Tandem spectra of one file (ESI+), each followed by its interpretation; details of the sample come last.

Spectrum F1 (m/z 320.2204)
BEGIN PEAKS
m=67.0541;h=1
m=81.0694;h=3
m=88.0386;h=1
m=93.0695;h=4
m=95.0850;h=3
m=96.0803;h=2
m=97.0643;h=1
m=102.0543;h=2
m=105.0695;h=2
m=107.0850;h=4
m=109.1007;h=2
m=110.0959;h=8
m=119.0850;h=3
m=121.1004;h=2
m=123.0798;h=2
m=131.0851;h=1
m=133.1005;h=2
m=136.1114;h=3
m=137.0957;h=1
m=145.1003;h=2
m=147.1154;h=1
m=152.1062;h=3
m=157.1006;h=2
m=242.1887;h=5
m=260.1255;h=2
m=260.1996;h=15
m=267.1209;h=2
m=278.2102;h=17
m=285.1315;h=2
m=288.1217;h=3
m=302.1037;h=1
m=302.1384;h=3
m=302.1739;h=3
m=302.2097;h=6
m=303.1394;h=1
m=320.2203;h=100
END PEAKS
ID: Ion formula C19H30NO3+; adduct and structure open. Elutes at 257 s.
Peak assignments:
  m/z 320.2203 precursor
  m/z 302.2097 C19H28NO2+ loss of H2O
  m/z 278.2102 C17H28NO2+ loss of C2H2O
  m/z 260.1996 C17H26NO+ loss of C2H4O2
  m/z 242.1887 C17H24N+ loss of C2H6O3
  m/z 157.1006 C12H13+
  m/z 152.1062 C9H14NO+
  m/z 147.1154 C11H15+
  m/z 145.1003 C11H13+
  m/z 137.0957 C9H13O+
  m/z 136.1114 C9H14N+
  m/z 133.1005 C10H13+
  m/z 131.0851 C10H11+
  m/z 123.0798 C8H11O+
  m/z 121.1004 C9H13+
  m/z 119.0850 C9H11+
  m/z 110.0959 C7H12N+
  m/z 109.1007 C8H13+
  m/z 107.0850 C8H11+
  m/z 105.0695 C8H9+
  m/z 102.0543 C4H8NO2+
  m/z 97.0643 C6H9O+
  m/z 96.0803 C6H10N+
  m/z 95.0850 C7H11+
  m/z 93.0695 C7H9+
  m/z 88.0386 C3H6NO2+
  m/z 81.0694 C6H9+
  m/z 67.0541 C5H7+

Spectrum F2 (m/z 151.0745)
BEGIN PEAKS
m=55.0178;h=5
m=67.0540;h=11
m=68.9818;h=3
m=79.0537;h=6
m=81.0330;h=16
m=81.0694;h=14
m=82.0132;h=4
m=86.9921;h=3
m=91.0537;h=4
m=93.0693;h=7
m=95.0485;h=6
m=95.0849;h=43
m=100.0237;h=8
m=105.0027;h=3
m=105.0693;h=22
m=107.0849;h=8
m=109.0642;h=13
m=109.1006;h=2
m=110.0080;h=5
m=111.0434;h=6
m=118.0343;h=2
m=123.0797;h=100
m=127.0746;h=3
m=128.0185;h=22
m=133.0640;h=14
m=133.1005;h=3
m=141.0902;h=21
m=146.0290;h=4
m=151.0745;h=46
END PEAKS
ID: Ion formula C9H11O2+; adduct and structure open. Elutes at 254 s.
Peak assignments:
  m/z 151.0745 precursor
  m/z 133.0640 C9H9O+ loss of H2O
  m/z 123.0797 C8H11O+ loss of CO
  m/z 111.0434 C6H7O2+ loss of C3H4
  m/z 109.0642 C7H9O+ loss of C2H2O
  m/z 107.0849 C8H11+ loss of CO2
  m/z 105.0693 C8H9+ loss of CH2O2
  m/z 95.0849 C7H11+ loss of C2O2
  m/z 95.0485 C6H7O+ loss of C3H4O
  m/z 93.0693 C7H9+ loss of C2H2O2
  m/z 81.0694 C6H9+ loss of C3H2O2
  m/z 81.0330 C5H5O+ loss of C4H6O
  m/z 79.0537 C6H7+ loss of C3H4O2
  m/z 67.0540 C5H7+ loss of C4H4O2
  m/z 55.0178 C3H3O+ loss of C6H8O

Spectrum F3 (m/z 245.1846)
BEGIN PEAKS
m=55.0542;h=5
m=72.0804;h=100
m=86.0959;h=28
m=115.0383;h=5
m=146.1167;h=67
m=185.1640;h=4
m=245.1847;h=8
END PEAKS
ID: Likely formula C12H24N2O3 ([M+H]+, ion C12H25N2O3+). Class: Carboxylic acids and derivatives. Elutes at 255 s.
Peak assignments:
  m/z 245.1847 precursor
  m/z 146.1167 C7H16NO2+ loss of C5H9NO
  m/z 115.0383 C5H7O3+
  m/z 86.0959 C5H12N+
  m/z 72.0804 C4H10N+
  m/z 55.0542 C4H7+

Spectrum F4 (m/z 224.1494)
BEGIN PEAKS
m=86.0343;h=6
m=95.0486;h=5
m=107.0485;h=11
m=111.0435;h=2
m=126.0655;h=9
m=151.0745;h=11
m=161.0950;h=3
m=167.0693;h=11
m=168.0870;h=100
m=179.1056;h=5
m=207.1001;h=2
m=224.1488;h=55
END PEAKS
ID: Likely formula C10H17N5O ([M+H]+, ion C10H18N5O+). Class: Triazines. Elutes at 256 s.
Peak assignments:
  m/z 224.1488 precursor
  m/z 168.0870 C6H10N5O+ loss of C4H8
  m/z 126.0655 C5H8N3O+ loss of C5H10N2
  m/z 107.0485 C7H7O+
  m/z 95.0486 C6H7O+
Ranked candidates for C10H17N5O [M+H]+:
  0.49 CC(C)(C)Nc1nc(NC2CC2)nc(=O)[nH]1
  0.04 C=CCOc1nc(N)nc(NC(C)(C)C)n1 (in silico)
  0.47 something else

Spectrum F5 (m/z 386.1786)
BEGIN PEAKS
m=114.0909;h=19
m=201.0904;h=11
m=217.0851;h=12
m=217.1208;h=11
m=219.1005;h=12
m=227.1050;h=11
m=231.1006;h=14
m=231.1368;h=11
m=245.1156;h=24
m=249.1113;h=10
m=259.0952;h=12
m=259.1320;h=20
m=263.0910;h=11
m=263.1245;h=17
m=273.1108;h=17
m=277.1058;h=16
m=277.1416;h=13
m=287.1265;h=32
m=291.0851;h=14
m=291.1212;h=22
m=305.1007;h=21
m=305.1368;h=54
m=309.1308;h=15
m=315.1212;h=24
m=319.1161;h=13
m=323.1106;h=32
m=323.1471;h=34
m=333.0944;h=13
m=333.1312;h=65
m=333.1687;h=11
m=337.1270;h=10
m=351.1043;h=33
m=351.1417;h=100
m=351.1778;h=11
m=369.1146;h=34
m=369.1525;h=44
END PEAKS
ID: Ion formula C18H28NO8+; adduct and structure open. Elutes at 255 s.
Peak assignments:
  m/z 369.1525 C18H25O8+ loss of NH3
  m/z 351.1417 C18H23O7+ loss of H2O + NH3
  m/z 337.1270 C17H21O7+ loss of CH7NO
  m/z 333.1312 C18H21O6+ loss of 2 H2O + NH3
  m/z 323.1471 C17H23O6+ loss of CH5NO2
  m/z 323.1106 C16H19O7+ loss of C2H9NO
  m/z 319.1161 C17H19O6+ loss of CH9NO2
  m/z 315.1212 C18H19O5+ loss of H9NO3
  m/z 309.1308 C16H21O6+ loss of C2H7NO2
  m/z 305.1368 C17H21O5+ loss of CH7NO3
  m/z 305.1007 C16H17O6+ loss of C2H11NO2
  m/z 291.1212 C16H19O5+ loss of C2H9NO3
  m/z 291.0851 C15H15O6+ loss of C3H13NO2
  m/z 287.1265 C17H19O4+ loss of CH9NO4
  m/z 277.1416 C16H21O4+
  m/z 277.1058 C15H17O5+
  m/z 273.1108 C16H17O4+
  m/z 259.1320 C16H19O3+
  m/z 259.0952 C15H15O4+
  m/z 249.1113 C14H17O4+
  m/z 245.1156 C15H17O3+
  m/z 231.1368 C15H19O2+
  m/z 227.1050 C15H15O2+
  m/z 219.1005 C13H15O3+
  m/z 217.1208 C14H17O2+
  m/z 201.0904 C13H13O2+

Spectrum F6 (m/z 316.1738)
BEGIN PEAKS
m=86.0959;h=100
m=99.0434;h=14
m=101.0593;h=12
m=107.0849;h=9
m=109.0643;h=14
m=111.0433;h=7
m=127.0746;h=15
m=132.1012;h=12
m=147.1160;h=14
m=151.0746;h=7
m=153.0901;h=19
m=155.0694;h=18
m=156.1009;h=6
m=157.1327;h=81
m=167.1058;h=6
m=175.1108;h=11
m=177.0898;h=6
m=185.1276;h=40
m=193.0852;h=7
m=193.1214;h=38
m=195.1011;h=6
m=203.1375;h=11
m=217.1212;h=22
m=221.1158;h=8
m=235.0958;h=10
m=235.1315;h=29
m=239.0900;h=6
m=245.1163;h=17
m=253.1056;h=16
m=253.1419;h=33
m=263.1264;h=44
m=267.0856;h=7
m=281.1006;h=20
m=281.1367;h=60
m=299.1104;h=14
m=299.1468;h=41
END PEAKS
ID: Ion formula C15H26NO6+; adduct and structure open. Elutes at 256 s.
Peak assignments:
  m/z 299.1468 C15H23O6+ loss of NH3
  m/z 281.1367 C15H21O5+ loss of H2O + NH3
  m/z 263.1264 C15H19O4+ loss of 2 H2O + NH3
  m/z 253.1419 C14H21O4+ loss of CH5NO2
  m/z 253.1056 C13H17O5+ loss of C2H9NO
  m/z 245.1163 C15H17O3+ loss of H9NO3
  m/z 239.0900 C12H15O5+ loss of C3H11NO
  m/z 235.1315 C14H19O3+ loss of CH7NO3
  m/z 235.0958 C13H15O4+ loss of C2H11NO2
  m/z 221.1158 C13H17O3+ loss of C2H9NO3
  m/z 217.1212 C14H17O2+ loss of CH9NO4
  m/z 195.1011 C11H15O3+
  m/z 193.1214 C12H17O2+
  m/z 175.1108 C12H15O+
  m/z 167.1058 C10H15O2+
  m/z 156.1009 C8H14NO2+
  m/z 155.0694 C8H11O3+
  m/z 153.0901 C9H13O2+
  m/z 151.0746 C9H11O2+
  m/z 147.1160 C11H15+
  m/z 127.0746 C7H11O2+
  m/z 111.0433 C6H7O2+
  m/z 109.0643 C7H9O+
  m/z 107.0849 C8H11+
  m/z 101.0593 C5H9O2+
  m/z 99.0434 C5H7O2+

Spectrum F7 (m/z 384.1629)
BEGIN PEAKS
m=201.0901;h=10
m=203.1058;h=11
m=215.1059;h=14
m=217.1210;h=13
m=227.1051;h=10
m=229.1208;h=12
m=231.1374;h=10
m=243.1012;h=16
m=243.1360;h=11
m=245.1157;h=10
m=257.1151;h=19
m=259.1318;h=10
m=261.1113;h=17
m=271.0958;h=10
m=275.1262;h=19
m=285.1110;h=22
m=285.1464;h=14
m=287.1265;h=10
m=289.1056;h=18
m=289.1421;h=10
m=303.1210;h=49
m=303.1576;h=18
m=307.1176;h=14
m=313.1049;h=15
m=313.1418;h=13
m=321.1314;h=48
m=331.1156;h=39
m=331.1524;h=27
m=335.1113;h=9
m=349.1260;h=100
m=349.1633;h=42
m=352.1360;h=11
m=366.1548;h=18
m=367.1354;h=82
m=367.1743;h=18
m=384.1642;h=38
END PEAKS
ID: Likely formula C18H22O8 ([M+NH4]+, ion C18H26NO8+). Elutes at 257 s.
Peak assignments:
  m/z 384.1642 precursor
  m/z 349.1260 C18H21O7+ loss of H2O + NH3
  m/z 335.1113 C17H19O7+ loss of CH7NO
  m/z 331.1156 C18H19O6+ loss of 2 H2O + NH3
  m/z 321.1314 C17H21O6+ loss of CH5NO2
  m/z 313.1049 C18H17O5+ loss of H9NO3
  m/z 303.1210 C17H19O5+ loss of CH7NO3
  m/z 289.1421 C17H21O4+ loss of CH5NO4
  m/z 289.1056 C16H17O5+ loss of C2H9NO3
  m/z 287.1265 C17H19O4+ loss of CH7NO4
  m/z 285.1110 C17H17O4+ loss of CH9NO4
  m/z 275.1262 C16H19O4+
  m/z 271.0958 C16H15O4+
  m/z 261.1113 C15H17O4+
  m/z 259.1318 C16H19O3+
  m/z 257.1151 C16H17O3+
  m/z 245.1157 C15H17O3+
  m/z 243.1360 C16H19O2+
  m/z 231.1374 C15H19O2+
  m/z 229.1208 C15H17O2+
  m/z 227.1051 C15H15O2+
  m/z 217.1210 C14H17O2+
  m/z 215.1059 C14H15O2+
  m/z 203.1058 C13H15O2+
  m/z 201.0901 C13H13O2+

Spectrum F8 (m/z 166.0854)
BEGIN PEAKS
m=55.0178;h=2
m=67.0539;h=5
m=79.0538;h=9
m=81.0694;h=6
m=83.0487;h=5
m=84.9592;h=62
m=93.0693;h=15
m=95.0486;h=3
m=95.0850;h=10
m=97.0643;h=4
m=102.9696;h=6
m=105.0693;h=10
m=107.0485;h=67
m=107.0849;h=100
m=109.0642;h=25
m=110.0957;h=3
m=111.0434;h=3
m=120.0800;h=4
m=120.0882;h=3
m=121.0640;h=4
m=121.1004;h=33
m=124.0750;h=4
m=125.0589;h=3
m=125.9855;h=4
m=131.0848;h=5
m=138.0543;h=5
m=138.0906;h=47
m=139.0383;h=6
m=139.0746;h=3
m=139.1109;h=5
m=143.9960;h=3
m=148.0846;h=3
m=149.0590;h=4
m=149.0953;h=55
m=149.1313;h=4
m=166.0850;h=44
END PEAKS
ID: Ion formula C9H12NO2+; adduct and structure open. Elutes at 256 s.
Peak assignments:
  m/z 166.0850 precursor
  m/z 149.0590 C9H9O2+ loss of NH3
  m/z 138.0906 C8H12NO+ loss of CO
  m/z 138.0543 C7H8NO2+ loss of C2H4
  m/z 121.0640 C8H9O+ loss of CH3NO
  m/z 120.0800 C8H10N+ loss of CH2O2
  m/z 109.0642 C7H9O+ loss of C2H3NO
  m/z 107.0849 C8H11+ loss of CHNO2
  m/z 107.0485 C7H7O+ loss of C2H5NO
  m/z 105.0693 C8H9+ loss of CH3NO2
  m/z 95.0850 C7H11+ loss of C2HNO2
  m/z 93.0693 C7H9+ loss of C2H3NO2
  m/z 83.0487 C5H7O+ loss of C4H5NO
  m/z 81.0694 C6H9+ loss of C3H3NO2
  m/z 79.0538 C6H7+ loss of C3H5NO2
  m/z 67.0539 C5H7+ loss of C4H5NO2

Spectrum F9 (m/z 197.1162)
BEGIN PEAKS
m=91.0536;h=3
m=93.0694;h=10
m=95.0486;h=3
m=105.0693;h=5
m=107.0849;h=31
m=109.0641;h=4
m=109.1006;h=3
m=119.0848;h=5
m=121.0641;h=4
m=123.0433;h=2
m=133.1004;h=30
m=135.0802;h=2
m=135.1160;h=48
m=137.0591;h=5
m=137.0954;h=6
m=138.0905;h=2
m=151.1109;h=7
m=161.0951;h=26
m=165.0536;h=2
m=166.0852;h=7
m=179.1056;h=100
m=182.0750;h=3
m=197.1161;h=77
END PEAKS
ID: Level 2: Loliolide | C11H16O3 | [M+H]+ | CC1(C)CC(O)CC2(C)OC(=O)C=C12 A positional isomer or stereoisomer could give the same spectrum. Class: Benzofurans. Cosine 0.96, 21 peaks. Elutes at 254 s.
Peak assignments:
  m/z 197.1161 precursor
  m/z 179.1056 C11H15O2+ loss of H2O
  m/z 161.0951 C11H13O+ loss of 2 H2O
  m/z 151.1109 C10H15O+ loss of CH2O2
  m/z 137.0954 C9H13O+ loss of C2H4O2
  m/z 137.0591 C8H9O2+ loss of C3H8O
  m/z 135.1160 C10H15+ loss of CH2O3
  m/z 135.0802 C9H11O+ loss of C2H6O2
  m/z 133.1004 C10H13+ loss of CH2O2 + H2O
  m/z 123.0433 C7H7O2+ loss of C4H10O
  m/z 121.0641 C8H9O+ loss of C3H8O2
  m/z 119.0848 C9H11+ loss of C2H6O3
  m/z 109.1006 C8H13+ loss of C3H4O3
  m/z 109.0641 C7H9O+ loss of C4H8O2
  m/z 107.0849 C8H11+ loss of C3H6O3
  m/z 105.0693 C8H9+ loss of C3H8O3
  m/z 95.0486 C6H7O+
  m/z 93.0694 C7H9+
  m/z 91.0536 C7H7+

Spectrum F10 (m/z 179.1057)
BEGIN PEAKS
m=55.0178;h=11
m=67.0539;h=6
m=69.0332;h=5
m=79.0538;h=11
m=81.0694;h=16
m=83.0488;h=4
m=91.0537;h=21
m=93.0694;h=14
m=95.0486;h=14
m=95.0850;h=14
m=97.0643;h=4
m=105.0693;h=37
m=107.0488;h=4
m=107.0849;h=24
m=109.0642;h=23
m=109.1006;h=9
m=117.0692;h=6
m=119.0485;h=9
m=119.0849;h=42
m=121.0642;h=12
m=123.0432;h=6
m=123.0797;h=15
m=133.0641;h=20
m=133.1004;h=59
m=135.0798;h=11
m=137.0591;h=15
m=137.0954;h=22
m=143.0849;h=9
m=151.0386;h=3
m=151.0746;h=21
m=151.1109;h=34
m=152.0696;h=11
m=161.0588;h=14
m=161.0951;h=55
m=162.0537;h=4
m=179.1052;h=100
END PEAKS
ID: Ion formula C11H15O2+; adduct and structure open. Co-elutes with F9, which gives this ion as a fragment: possibly formed in the source. Elutes at 257 s.
Peak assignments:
  m/z 179.1052 precursor
  m/z 161.0951 C11H13O+ loss of H2O
  m/z 151.1109 C10H15O+ loss of CO
  m/z 151.0746 C9H11O2+ loss of C2H4
  m/z 143.0849 C11H11+ loss of 2 H2O
  m/z 137.0954 C9H13O+ loss of C2H2O
  m/z 137.0591 C8H9O2+ loss of C3H6
  m/z 135.0798 C9H11O+ loss of C2H4O
  m/z 133.1004 C10H13+ loss of CH2O2
  m/z 133.0641 C9H9O+ loss of C2H6O
  m/z 123.0797 C8H11O+ loss of C3H4O
  m/z 123.0432 C7H7O2+ loss of C4H8
  m/z 121.0642 C8H9O+ loss of C3H6O
  m/z 119.0849 C9H11+ loss of C2H4O2
  m/z 119.0485 C8H7O+ loss of C3H8O
  m/z 117.0692 C9H9+ loss of C2H6O2
  m/z 109.1006 C8H13+ loss of C3H2O2
  m/z 109.0642 C7H9O+ loss of C4H6O
  m/z 107.0849 C8H11+ loss of C3H4O2
  m/z 107.0488 C7H7O+ loss of C4H8O
  m/z 105.0693 C8H9+ loss of C3H6O2
  m/z 97.0643 C6H9O+ loss of C5H6O
  m/z 95.0850 C7H11+ loss of C4H4O2
  m/z 95.0486 C6H7O+ loss of C5H8O
  m/z 93.0694 C7H9+ loss of C4H6O2
  m/z 91.0537 C7H7+ loss of C4H8O2
  m/z 83.0488 C5H7O+ loss of C6H8O
  m/z 81.0694 C6H9+ loss of C5H6O2
  m/z 79.0538 C6H7+
  m/z 69.0332 C4H5O+
  m/z 67.0539 C5H7+
  m/z 55.0178 C3H3O+

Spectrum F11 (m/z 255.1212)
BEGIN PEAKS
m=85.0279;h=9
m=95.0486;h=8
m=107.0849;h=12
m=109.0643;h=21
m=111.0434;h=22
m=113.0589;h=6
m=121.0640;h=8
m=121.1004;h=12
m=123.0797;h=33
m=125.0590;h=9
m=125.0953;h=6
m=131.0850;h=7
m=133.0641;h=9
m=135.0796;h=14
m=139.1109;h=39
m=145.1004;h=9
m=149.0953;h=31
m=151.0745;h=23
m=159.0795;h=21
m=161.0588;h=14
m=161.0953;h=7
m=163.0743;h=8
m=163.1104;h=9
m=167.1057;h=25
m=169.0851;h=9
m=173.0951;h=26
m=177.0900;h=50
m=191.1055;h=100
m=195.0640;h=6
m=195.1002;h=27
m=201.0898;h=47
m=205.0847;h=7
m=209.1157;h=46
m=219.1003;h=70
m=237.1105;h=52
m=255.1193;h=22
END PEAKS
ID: Likely formula C13H18O5 ([M+H]+, ion C13H19O5+). Elutes at 255 s.
Peak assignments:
  m/z 255.1193 precursor
  m/z 237.1105 C13H17O4+ loss of H2O
  m/z 219.1003 C13H15O3+ loss of 2 H2O
  m/z 209.1157 C12H17O3+ loss of CH2O2
  m/z 205.0847 C12H13O3+ loss of CH6O2
  m/z 201.0898 C13H13O2+ loss of 3 H2O
  m/z 195.1002 C11H15O3+ loss of C2H4O2
  m/z 195.0640 C10H11O4+ loss of C3H8O
  m/z 191.1055 C12H15O2+ loss of CH2O2 + H2O
  m/z 177.0900 C11H13O2+ loss of C2H6O3
  m/z 173.0951 C12H13O+ loss of CH6O4
  m/z 169.0851 C9H13O3+ loss of C4H6O2
  m/z 167.1057 C10H15O2+ loss of C3H4O3
  m/z 163.1104 C11H15O+ loss of C2H4O4
  m/z 163.0743 C10H11O2+ loss of C3H8O3
  m/z 161.0953 C11H13O+ loss of C2H6O4
  m/z 161.0588 C10H9O2+ loss of C3H10O3
  m/z 159.0795 C11H11O+ loss of C2H8O4
  m/z 151.0745 C9H11O2+
  m/z 149.0953 C10H13O+
  m/z 145.1004 C11H13+
  m/z 139.1109 C9H15O+
  m/z 135.0796 C9H11O+
  m/z 133.0641 C9H9O+
  m/z 131.0850 C10H11+
  m/z 125.0953 C8H13O+
  m/z 125.0590 C7H9O2+
  m/z 123.0797 C8H11O+
  m/z 121.1004 C9H13+
  m/z 121.0640 C8H9O+
  m/z 113.0589 C6H9O2+
  m/z 111.0434 C6H7O2+
  m/z 109.0643 C7H9O+
  m/z 107.0849 C8H11+
  m/z 95.0486 C6H7O+
  m/z 85.0279 C4H5O2+

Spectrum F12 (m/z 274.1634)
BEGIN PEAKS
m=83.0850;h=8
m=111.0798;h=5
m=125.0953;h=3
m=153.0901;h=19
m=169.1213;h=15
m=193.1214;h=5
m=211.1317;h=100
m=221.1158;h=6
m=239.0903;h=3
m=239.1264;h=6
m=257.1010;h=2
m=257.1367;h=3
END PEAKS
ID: Ion formula C13H24NO5+; adduct and structure open. Elutes at 254 s.
Peak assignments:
  m/z 239.1264 C13H19O4+ loss of H2O + NH3
  m/z 221.1158 C13H17O3+ loss of 2 H2O + NH3
  m/z 211.1317 C12H19O3+ loss of CH5NO2
  m/z 193.1214 C12H17O2+ loss of CH7NO3
  m/z 169.1213 C10H17O2+
  m/z 153.0901 C9H13O2+
  m/z 111.0798 C7H11O+
  m/z 83.0850 C6H11+

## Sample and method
Listed for the study as a whole: environmental samples, Synechococcus
Mass spectrometer: Q Exactive Plus
Study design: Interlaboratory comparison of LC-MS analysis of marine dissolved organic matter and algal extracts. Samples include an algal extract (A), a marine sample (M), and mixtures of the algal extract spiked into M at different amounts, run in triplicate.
Preparation in this study: Solid-phase extraction (PPL) of marine DOM; reversed-phase LC-MS/MS, positive mode, Q Exactive Plus.
This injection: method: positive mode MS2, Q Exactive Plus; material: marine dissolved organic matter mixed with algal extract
Data set: DOM Inter-Laboratory-LCMS-2021-Lab030
